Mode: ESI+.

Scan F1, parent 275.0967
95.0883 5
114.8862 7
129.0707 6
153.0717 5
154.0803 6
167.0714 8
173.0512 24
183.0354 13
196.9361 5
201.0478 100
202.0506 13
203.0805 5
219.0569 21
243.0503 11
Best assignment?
Best structure, with high confidence: Fosenazide, NNC(=O)CP(=O)(c1ccccc1)c1ccccc1 (C14H15N2O2P, [M+H]+). Class: Benzene and substituted derivatives. tR 3.0 min.
Ranked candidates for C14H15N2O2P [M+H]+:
  100% Fosenazide, NNC(=O)CP(=O)(c1ccccc1)c1ccccc1
  0% not listed
Peak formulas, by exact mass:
  219.0569 = C12H12O2P+

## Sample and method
MS platform: maXis
Sample metadata: run type: standard; dose: 10 µM; extract: methanol
Dataset: NIH Pharmacologically Active Library
